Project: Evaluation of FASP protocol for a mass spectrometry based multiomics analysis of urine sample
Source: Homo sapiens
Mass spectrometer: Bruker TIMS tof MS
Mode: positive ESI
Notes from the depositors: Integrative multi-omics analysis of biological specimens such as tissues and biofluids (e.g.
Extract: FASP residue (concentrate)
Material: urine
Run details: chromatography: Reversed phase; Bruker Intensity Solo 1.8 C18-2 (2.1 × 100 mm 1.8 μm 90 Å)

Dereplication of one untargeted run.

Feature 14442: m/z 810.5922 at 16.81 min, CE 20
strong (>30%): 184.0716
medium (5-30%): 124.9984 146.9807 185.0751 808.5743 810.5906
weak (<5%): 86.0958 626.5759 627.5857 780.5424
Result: C46H85NO8P+; most likely C46H84NO8P as [M+H]+. No structure assigned. Likely class: Glycerophospholipids.
Assigned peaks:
- 810.5906 precursor
- 184.0716 C5H15NO4P+
- 124.9984 C2H6O4P+

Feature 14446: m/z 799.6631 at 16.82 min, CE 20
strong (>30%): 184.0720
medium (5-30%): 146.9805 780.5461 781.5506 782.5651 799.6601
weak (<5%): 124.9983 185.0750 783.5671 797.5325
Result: [M+H]+ of SM 41:2;O2, C46H91N2O6P.
Assigned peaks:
- 799.6601 precursor
- 184.0720 C5H15NO4P+

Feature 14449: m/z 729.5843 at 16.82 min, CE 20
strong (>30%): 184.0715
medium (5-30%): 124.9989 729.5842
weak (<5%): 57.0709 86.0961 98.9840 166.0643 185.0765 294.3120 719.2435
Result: Lipid: SM 36:2;O2 (C41H81N2O6P, [M+H]+).
Assigned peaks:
- 729.5842 precursor
- 184.0715 C5H15NO4P+
- 124.9989 C2H6O4P+

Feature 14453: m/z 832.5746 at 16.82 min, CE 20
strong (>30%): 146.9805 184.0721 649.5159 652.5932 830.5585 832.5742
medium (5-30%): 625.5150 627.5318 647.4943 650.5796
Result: Ion formula C46H84NNaO8P+; adduct and structure open. Likely class: Glycerophospholipids. Another ion of the same compound would help confirm this.
Assigned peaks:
- 832.5742 precursor
- 649.5159 C43H69O4+
- 627.5318 C41H71O4+
- 625.5150 C41H69O4+
- 146.9805 C2H5NaO4P+

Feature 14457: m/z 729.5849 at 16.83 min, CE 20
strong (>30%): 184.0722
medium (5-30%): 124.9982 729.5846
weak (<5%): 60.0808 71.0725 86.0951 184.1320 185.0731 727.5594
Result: Fragments are those of a sphingomyelin. Mass fits SM 36:2;O2, C41H81N2O6P, as [M+H]+.
Assigned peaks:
- 729.5846 precursor
- 184.0722 C5H15NO4P+

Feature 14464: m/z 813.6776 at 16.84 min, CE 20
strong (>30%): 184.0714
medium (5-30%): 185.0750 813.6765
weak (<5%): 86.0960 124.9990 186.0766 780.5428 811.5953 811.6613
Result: Lipid: SM 42:2;O2 (C47H93N2O6P, [M+H]+).
Assigned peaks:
- 813.6765 precursor
- 184.0714 C5H15NO4P+

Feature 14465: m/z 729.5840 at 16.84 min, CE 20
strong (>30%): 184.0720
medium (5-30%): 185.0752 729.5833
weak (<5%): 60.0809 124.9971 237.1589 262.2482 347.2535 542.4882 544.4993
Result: Lipid: SM 36:2;O2 (C41H81N2O6P, [M+H]+).
Assigned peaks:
- 729.5833 precursor
- 184.0720 C5H15NO4P+

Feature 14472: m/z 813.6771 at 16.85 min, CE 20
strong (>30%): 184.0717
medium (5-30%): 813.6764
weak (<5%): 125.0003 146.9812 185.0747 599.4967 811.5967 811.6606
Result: C47H94N2O6P+; most likely C47H93N2O6P as [M+H]+. No structure assigned. Likely class: Sphingolipids.
Assigned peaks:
- 813.6764 precursor
- 184.0717 C5H15NO4P+

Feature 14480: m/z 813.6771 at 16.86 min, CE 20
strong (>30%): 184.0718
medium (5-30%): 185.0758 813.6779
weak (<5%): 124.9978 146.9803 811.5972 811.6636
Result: sphingomyelin; SM 42:2;O2; C47H93N2O6P; [M+H]+.
Assigned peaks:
- 813.6779 precursor
- 184.0718 C5H15NO4P+

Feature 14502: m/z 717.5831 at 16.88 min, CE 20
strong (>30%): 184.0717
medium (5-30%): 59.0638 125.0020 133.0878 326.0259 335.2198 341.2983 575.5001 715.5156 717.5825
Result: SM 35:1;O2, C40H81N2O6P, [M+H]+; sphingomyelin by its class-specific fragments. Only the total of carbons and double bonds is known.
Assigned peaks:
- 717.5825 precursor
- 184.0717 C5H15NO4P+

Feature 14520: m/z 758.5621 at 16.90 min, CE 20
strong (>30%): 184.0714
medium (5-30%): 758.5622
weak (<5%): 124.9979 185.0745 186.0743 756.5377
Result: PC 34:2, C42H80NO8P, [M+H]+; phosphatidylcholine by its class-specific fragments.
Assigned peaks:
- 758.5622 precursor
- 184.0714 C5H15NO4P+

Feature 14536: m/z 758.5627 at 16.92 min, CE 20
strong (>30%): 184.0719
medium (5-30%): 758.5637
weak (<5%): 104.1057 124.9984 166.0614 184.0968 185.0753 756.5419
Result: phosphatidylcholine; PC 34:2; C42H80NO8P; [M+H]+.
Assigned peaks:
- 758.5637 precursor
- 184.0719 C5H15NO4P+

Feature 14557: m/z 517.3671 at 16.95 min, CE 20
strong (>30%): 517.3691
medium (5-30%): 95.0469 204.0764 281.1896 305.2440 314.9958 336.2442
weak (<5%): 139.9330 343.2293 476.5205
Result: Unknown.

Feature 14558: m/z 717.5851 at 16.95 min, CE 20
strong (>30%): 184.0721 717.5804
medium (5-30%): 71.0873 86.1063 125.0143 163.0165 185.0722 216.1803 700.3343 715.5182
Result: [M+H]+ of SM 35:1;O2, C40H81N2O6P (rule-based lipid annotation).
Assigned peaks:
- 717.5804 precursor
- 184.0721 C5H15NO4P+

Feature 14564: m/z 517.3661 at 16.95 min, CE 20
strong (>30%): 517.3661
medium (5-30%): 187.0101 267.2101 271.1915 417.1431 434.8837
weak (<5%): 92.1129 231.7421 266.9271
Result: No confident match or formula.

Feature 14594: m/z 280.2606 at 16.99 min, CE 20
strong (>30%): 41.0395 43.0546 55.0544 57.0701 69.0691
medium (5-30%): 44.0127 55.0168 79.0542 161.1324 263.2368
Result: Ion formula C18H34NO+; adduct and structure open.
Assigned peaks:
- 79.0542 C6H7+
- 69.0691 C5H9+
- 57.0701 C4H9+
- 55.0544 C4H7+
- 55.0168 C3H3O+
- 44.0127 CH2NO+
- 43.0546 C3H7+

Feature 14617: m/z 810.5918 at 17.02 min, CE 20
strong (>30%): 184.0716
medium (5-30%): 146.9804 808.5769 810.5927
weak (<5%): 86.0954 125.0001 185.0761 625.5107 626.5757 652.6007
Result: C46H85NO8P+; most likely C46H84NO8P as [M+H]+. No structure assigned. Likely class: Glycerophospholipids.
Assigned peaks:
- 810.5927 precursor
- 184.0716 C5H15NO4P+

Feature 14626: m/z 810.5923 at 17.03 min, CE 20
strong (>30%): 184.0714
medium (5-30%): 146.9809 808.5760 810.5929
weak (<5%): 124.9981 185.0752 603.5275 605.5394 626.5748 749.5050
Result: C46H85NO8P+; most likely C46H84NO8P as [M+H]+. No structure assigned. Likely class: Glycerophospholipids.
Assigned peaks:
- 810.5929 precursor
- 184.0714 C5H15NO4P+
- 124.9981 C2H6O4P+

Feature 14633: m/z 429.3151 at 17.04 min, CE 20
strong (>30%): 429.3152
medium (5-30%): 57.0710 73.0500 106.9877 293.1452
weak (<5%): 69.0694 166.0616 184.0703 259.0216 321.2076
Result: Unknown.

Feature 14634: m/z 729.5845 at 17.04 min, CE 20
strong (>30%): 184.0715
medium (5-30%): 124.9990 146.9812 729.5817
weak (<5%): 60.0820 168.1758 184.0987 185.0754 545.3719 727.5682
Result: [M+H]+ of SM 36:2;O2, C41H81N2O6P.
Assigned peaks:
- 729.5817 precursor
- 184.0715 C5H15NO4P+
- 124.9990 C2H6O4P+

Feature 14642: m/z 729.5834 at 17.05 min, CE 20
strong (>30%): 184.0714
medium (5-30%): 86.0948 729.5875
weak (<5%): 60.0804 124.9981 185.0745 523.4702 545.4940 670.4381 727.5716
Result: Fragments are those of a sphingomyelin. Mass fits SM 36:2;O2, C41H81N2O6P, as [M+H]+.
Assigned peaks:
- 729.5875 precursor
- 184.0714 C5H15NO4P+
- 86.0948 C5H12N+

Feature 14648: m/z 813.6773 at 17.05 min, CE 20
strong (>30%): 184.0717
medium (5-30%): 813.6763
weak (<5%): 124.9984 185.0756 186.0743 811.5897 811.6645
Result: [M+H]+ of SM 42:2;O2, C47H93N2O6P (rule-based lipid annotation).
Assigned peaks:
- 813.6763 precursor
- 184.0717 C5H15NO4P+
- 124.9984 C2H6O4P+

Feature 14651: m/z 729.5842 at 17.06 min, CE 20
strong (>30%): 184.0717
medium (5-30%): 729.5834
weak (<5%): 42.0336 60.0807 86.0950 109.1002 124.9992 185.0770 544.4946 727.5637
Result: Level 3: SM 36:2;O2 | C41H81N2O6P | [M+H]+.
Assigned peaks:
- 729.5834 precursor
- 184.0717 C5H15NO4P+
- 124.9992 C2H6O4P+
- 60.0807 C3H10N+

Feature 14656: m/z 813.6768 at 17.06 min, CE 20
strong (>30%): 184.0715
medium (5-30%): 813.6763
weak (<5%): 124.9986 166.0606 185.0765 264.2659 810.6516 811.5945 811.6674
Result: SM 42:2;O2, C47H93N2O6P, [M+H]+; sphingomyelin by its class-specific fragments.
Assigned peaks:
- 813.6763 precursor
- 184.0715 C5H15NO4P+

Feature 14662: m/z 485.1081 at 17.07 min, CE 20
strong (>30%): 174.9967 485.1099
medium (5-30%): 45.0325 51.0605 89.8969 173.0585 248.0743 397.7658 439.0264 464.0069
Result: No annotation.

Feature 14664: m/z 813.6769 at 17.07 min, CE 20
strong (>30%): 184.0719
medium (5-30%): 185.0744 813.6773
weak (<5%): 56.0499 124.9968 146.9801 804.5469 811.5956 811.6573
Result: C47H94N2O6P+; most likely C47H93N2O6P as [M+H]+. No structure assigned. Likely class: Sphingolipids.
Assigned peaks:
- 813.6773 precursor
- 184.0719 C5H15NO4P+

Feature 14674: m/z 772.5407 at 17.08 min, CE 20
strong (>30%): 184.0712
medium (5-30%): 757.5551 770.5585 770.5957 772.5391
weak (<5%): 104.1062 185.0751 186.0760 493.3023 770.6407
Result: Not annotated.

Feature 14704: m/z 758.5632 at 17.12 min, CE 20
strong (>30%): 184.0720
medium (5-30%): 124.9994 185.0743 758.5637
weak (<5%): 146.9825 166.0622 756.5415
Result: Fragments are those of a phosphatidylcholine. Mass fits PC 34:2, C42H80NO8P, as [M+H]+.
Assigned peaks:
- 758.5637 precursor
- 184.0720 C5H15NO4P+
- 124.9994 C2H6O4P+

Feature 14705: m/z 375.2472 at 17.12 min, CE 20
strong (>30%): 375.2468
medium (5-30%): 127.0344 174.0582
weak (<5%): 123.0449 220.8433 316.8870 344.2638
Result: Not annotated.

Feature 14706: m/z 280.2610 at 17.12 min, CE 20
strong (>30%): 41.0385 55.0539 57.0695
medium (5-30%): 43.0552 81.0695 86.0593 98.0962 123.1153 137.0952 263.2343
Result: Ion formula C18H34NO+; adduct and structure open.
Assigned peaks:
- 263.2343 C18H31O+ (loss of NH3)
- 137.0952 C9H13O+
- 123.1153 C9H15+
- 98.0962 C6H12N+
- 86.0593 C4H8NO+
- 81.0695 C6H9+
- 57.0695 C4H9+
- 55.0539 C4H7+
- 41.0385 C3H5+
